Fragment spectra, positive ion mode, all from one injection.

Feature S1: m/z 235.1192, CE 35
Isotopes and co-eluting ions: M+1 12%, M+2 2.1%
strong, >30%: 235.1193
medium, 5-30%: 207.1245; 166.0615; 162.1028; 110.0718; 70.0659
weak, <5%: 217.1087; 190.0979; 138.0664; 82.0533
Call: Marker ions: 110.0718 histidine immonium, 70.0659 pyrrolinium (proline/pyrrolidine immonium). Cyclo(his-pro), C11H14N4O2, [M+H]+, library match (level 2). SMILES O=C1NC(Cc2cnc[nH]2)C(=O)N2CCCC12. (Carboxylic acids and derivatives). Retention time: 4.2 min.

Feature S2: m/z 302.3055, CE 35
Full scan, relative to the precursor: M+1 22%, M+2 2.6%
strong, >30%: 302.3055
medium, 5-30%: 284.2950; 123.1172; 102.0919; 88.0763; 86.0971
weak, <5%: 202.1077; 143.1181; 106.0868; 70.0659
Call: Main product ions: 284.2950 C18H38NO+, 123.1172 C9H15+. Composition C18H40NO2+; not identified further. Retention time: 4.0 min.

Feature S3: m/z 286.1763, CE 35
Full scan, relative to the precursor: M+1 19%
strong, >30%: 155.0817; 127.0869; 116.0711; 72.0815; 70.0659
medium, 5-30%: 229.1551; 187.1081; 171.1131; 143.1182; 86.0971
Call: Assigned ions: 155.0817 C7H11N2O2+, 127.0869 C6H11N2O+, 116.0711 C5H10NO2+, 70.0659 C4H8N+. C13H24N3O4+; most likely C13H23N3O4 as [M+H]+. No structure assigned. Retention time: 4.1 min.

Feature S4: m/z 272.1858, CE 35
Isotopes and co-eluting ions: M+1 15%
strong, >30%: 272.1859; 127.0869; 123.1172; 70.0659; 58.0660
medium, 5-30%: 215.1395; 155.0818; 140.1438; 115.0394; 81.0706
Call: Main product ions: 140.1438 C9H18N+, 123.1172 C9H15+, 115.0394 C5H7O3+, 81.0706 C6H9+, 70.0659 C4H8N+, 58.0660 C3H8N+. C14H26NO4+; most likely C14H25NO4 as [M+H]+. No structure assigned. Retention time: 4.3 min.
Candidates for C14H25NO4 [M+H]+, with the chance of each: 41% CC1(C)CC(OC(=O)CCCC(=O)O)CC(C)(C)N1; 22% COC(=O)CCC(=O)OC1CC(C)(C)NC(C)(C)C1; 6% CC(CC(=O)OC1CC(C)(C)NC(C)(C)C1)C(=O)O; 31% not listed

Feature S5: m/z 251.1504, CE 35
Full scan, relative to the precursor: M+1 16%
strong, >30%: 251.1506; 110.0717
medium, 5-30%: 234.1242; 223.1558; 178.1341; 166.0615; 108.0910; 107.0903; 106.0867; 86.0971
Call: Assigned ions: 178.1341 C10H16N3+, 166.0615 C7H8N3O2+, 110.0717 C5H8N3+. Composition C12H19N4O2+; not identified further. Likely class: Carboxylic acids and derivatives. Retention time: 4.0 min.

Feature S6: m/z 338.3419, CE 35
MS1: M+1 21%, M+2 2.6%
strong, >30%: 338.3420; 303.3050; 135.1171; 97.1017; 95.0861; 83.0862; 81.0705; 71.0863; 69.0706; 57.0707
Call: Fragment formulas: 97.1017 C7H13+, 83.0862 C6H11+. Composition C22H44NO+; not identified further. Likely class: Fatty Acyls. Retention time: 4.2 min.

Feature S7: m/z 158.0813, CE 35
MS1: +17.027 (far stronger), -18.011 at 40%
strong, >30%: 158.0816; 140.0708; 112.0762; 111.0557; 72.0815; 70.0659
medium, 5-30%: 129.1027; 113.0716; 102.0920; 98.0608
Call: Peaks explained: 140.0708 C7H10NO2+, 112.0762 C6H10NO+, 72.0815 C4H10N+. C7H12NO3+; most likely C7H11NO3 as [M+H]+. No structure assigned. Retention time: 4.3 min.
Candidates for C7H11NO3 [M+H]+, with the chance of each: 34% N-acetylproline, CC(=O)N1CCCC1C(=O)O; 66% not listed

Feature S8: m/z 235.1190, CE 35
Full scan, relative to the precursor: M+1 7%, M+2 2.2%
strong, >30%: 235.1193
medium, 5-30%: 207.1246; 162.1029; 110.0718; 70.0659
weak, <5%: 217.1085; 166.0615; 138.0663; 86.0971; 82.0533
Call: Main product ions: 110.0718 C5H8N3+, 70.0659 C4H8N+. Neutral formula C11H14N4O2 ([M+H]+); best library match Cyclo(his-pro), SMILES O=C1NC(Cc2cnc[nH]2)C(=O)N2CCCC12. Class: Organic acids and derivatives / Carboxylic acids and derivatives. Retention time: 4.0 min.

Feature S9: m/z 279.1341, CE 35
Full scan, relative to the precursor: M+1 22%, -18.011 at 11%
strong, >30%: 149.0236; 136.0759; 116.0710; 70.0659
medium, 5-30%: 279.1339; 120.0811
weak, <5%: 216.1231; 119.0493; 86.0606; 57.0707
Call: Fragment formulas: 136.0759 C8H10NO+, 116.0710 C5H10NO2+, 70.0659 C4H8N+. [M+H]+ of C14H18N2O4. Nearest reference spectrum tyrosyl-proline, NC(Cc1ccc(O)cc1)C(=O)N1CCCC1C(=O)O; the fit is partial, so an isomer is as likely. Retention time: 4.3 min.

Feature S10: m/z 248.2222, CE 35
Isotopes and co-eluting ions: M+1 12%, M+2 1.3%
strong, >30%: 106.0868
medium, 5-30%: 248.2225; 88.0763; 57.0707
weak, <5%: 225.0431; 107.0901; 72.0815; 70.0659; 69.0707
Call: Fragment formulas: 106.0868 C4H12NO2+, 88.0763 C4H10NO+. Composition C13H30NO3+; not identified further. Likely class: Organonitrogen compounds. Retention time: 4.0 min.

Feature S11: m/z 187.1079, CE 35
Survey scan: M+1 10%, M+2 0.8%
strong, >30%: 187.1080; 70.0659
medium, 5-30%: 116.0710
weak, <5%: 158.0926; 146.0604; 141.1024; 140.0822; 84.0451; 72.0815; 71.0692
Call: Fragment formulas: 116.0710 C5H10NO2+, 70.0659 C4H8N+. Composition C8H15N2O3+; not identified further. Possibly formed in the source. Retention time: 4.3 min.

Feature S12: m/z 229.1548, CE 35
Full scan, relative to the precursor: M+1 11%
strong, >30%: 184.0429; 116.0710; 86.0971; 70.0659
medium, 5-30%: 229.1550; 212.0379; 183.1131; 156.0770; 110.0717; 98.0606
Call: Peaks explained: 116.0710 C5H10NO2+, 86.0971 C5H12N+, 70.0659 C4H8N+. Composition C11H21N2O3+; not identified further. Likely class: Carboxylic acids and derivatives. Retention time: 4.3 min.

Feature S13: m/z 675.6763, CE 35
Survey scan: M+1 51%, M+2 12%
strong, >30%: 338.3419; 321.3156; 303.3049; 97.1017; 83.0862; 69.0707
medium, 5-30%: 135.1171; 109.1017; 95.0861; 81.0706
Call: Peaks explained: 338.3419 C22H44NO+, 321.3156 C22H41O+, 303.3049 C22H39+, 97.1017 C7H13+, 83.0862 C6H11+, 69.0707 C5H9+. Composition C44H87N2O2+; not identified further. Likely class: Fatty Acyls. Retention time: 4.0 min.

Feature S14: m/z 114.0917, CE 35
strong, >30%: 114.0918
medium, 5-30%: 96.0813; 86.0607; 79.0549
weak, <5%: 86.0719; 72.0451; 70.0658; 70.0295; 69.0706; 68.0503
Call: Peaks explained: 96.0813 C6H10N+, 86.0607 C4H8NO+. C6H12NO+; most likely C6H11NO as [M+H]+. No structure assigned. Retention time: 4.3 min.
Candidates for C6H11NO [M+H]+, with the chance of each: 40% Caprolactam, OC1=NCCCCC1; 60% not listed

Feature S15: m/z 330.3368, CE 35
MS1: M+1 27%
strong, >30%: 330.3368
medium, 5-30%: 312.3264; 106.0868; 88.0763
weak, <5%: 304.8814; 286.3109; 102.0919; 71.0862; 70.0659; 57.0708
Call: Fragments: 312.3264 C20H42NO+, 88.0763 C4H10NO+. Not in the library, but it fragments like Lauryldiethanolamine (CCCCCCCCCCCCN(CCO)CCO) offset by +56.0626 = +C4H8. That gives C20H43NO2 ([M+H]+). Most simply C4H8 more (longer chain), position undetermined. Treat the relationship as a lead only. Retention time: 4.0 min.

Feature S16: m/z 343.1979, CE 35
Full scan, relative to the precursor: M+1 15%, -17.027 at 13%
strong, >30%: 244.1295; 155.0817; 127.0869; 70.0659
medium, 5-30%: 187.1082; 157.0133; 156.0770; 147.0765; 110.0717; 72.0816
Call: C15H27N4O5+; most likely C15H26N4O5 as [M+H]+. No structure assigned. Retention time: 4.3 min.

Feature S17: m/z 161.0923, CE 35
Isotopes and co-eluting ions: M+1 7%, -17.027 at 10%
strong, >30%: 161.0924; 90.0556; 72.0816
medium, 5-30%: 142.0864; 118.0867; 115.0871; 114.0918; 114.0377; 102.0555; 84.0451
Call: Assigned ions: 115.0871 C5H11N2O+, 90.0556 C3H8NO2+, 72.0816 C4H10N+. C6H13N2O3+; most likely C6H12N2O3 as [M+H]+. No structure assigned. Retention time: 4.2 min.

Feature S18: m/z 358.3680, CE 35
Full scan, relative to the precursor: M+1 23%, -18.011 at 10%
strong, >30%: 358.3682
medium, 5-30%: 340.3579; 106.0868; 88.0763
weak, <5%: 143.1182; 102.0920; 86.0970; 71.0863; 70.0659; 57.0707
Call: Level 3: related to the [M+H]+ ion of Lauryldiethanolamine, CCCCCCCCCCCCN(CCO)CCO, with +C6H12 (+84.0939 Da). That gives C22H47NO2 ([M+H]+). Treat the relationship as a lead only. Retention time: 4.0 min.

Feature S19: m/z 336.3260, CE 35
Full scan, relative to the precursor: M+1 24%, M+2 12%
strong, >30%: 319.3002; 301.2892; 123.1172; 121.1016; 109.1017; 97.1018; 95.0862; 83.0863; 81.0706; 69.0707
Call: Assigned ions: 319.3002 C22H39O+, 109.1017 C8H13+, 97.1018 C7H13+, 95.0862 C7H11+, 81.0706 C6H9+, 69.0707 C5H9+. C22H42NO+; most likely C22H41NO as [M+H]+. No structure assigned. Retention time: 4.0 min.

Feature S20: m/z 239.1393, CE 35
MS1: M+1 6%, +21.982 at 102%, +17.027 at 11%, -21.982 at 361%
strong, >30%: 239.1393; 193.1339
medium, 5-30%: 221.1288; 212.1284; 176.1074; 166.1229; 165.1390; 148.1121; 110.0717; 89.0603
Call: Composition C12H19N2O3+; not identified further. Likely class: Carboxylic acids and derivatives. Retention time: 4.1 min.
Candidates for C12H18N2O3 [M+H]+, with the chance of each: 4% O=C(O)C1C2CNCC(C2)C2CCCC(=O)N21; 4% 2-amino-6-(2-formyl-5-methylpyrrol-1-yl)hexanoic acid, Cc1ccc(C=O)n1CCCCC(N)C(=O)O (in silico); 3% O=C(O)C1CC2(CN1)CC1(CCCC1)NC2=O; 89% not listed

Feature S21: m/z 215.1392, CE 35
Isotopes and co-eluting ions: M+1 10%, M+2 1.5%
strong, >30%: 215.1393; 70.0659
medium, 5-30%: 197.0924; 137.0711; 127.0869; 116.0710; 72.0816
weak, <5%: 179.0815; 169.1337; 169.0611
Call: Fragments: 137.0711 C7H9N2O+, 127.0869 C6H11N2O+, 116.0710 C5H10NO2+, 72.0816 C4H10N+, 70.0659 C4H8N+. Composition C10H19N2O3+; not identified further. Likely class: Carboxylic acids and derivatives. Retention time: 4.3 min.

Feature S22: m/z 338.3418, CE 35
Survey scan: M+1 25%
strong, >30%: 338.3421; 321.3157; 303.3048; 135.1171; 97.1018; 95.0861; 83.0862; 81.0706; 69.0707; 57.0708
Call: Main product ions: 303.3048 C22H39+, 97.1018 C7H13+, 95.0861 C7H11+, 83.0862 C6H11+, 69.0707 C5H9+, 57.0708 C4H9+. Composition C22H44NO+; not identified further. Retention time: 4.1 min.

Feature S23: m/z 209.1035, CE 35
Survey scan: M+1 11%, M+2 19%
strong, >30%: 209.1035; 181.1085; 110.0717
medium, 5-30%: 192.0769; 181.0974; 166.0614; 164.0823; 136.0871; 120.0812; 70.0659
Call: Peaks explained: 181.1085 C8H13N4O+, 166.0614 C7H8N3O2+, 136.0871 C7H10N3+, 110.0717 C5H8N3+. Composition C9H13N4O2+; not identified further. Likely class: Carboxylic acids and derivatives. Retention time: 4.3 min.

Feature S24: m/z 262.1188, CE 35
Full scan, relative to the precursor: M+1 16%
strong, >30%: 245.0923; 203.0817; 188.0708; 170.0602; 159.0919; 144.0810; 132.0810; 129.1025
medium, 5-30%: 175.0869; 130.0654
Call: Neutral losses: H3N (ammonia) to 245.0923. Diagnostic: 159.0919 tryptophan immonium. [M+H]+ of C13H15N3O3. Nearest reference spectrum Trp-gly, NC(Cc1c[nH]c2ccccc12)C(=O)NCC(=O)O; the fit is partial, so an isomer is as likely. Retention time: 4.3 min.

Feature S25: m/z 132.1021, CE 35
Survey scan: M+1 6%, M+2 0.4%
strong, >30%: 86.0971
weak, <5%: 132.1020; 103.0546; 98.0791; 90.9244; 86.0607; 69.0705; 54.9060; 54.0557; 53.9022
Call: Composition C6H14NO2+; not identified further. Likely class: Carboxylic acids and derivatives. Retention time: 4.3 min.

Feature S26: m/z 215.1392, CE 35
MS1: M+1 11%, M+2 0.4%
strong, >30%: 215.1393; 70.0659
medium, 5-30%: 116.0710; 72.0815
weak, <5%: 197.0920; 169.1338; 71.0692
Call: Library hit: H-Pro-Val-OH; C10H18N2O3; [M+H]+; CC(C)C(NC(=O)C1CCCN1)C(=O)O. Retention time: 4.1 min.

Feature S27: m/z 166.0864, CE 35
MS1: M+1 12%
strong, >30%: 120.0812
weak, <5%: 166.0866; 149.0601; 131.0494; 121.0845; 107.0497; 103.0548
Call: Fragment formulas: 131.0494 C9H7O+, 120.0812 C8H10N+, 107.0497 C7H7O+, 103.0548 C8H7+. Putatively Phenylalanine (C9H11NO2, [M+H]+): NC(Cc1ccccc1)C(=O)O. (Organic acids and derivatives / Carboxylic acids and derivatives). Retention time: 4.1 min.

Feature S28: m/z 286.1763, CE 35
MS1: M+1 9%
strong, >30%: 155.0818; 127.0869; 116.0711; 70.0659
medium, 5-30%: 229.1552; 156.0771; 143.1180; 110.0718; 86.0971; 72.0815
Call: Fragment formulas: 127.0869 C6H11N2O+, 70.0659 C4H8N+. C13H24N3O4+; most likely C13H23N3O4 as [M+H]+. No structure assigned. Retention time: 4.3 min.

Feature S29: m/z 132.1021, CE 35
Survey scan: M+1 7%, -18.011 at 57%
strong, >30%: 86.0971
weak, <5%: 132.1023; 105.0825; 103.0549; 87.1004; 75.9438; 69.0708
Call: Composition C6H14NO2+; not identified further. Likely class: Carboxylic acids and derivatives. Possibly formed in the source. Retention time: 4.1 min.

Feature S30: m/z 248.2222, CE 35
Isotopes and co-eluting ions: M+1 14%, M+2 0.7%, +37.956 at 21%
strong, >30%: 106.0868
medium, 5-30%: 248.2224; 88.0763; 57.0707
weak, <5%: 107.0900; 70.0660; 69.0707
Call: Main product ions: 106.0868 C4H12NO2+, 88.0763 C4H10NO+, 57.0707 C4H9+. Composition C13H30NO3+; not identified further. Likely class: Organonitrogen compounds. Retention time: 4.1 min.

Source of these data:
Source: Bacteroides thetaiotaomicron
MS platform: Thermo Q-Exactive HF
Method: HILIC-HRMS
Material: microbial cells
Strain: ATCC 29148
Treatment: 13C-labelled inulin tracer
Time: 24 h
Sample: sample source: Bacteroides thetaiotaomicron cells
Title: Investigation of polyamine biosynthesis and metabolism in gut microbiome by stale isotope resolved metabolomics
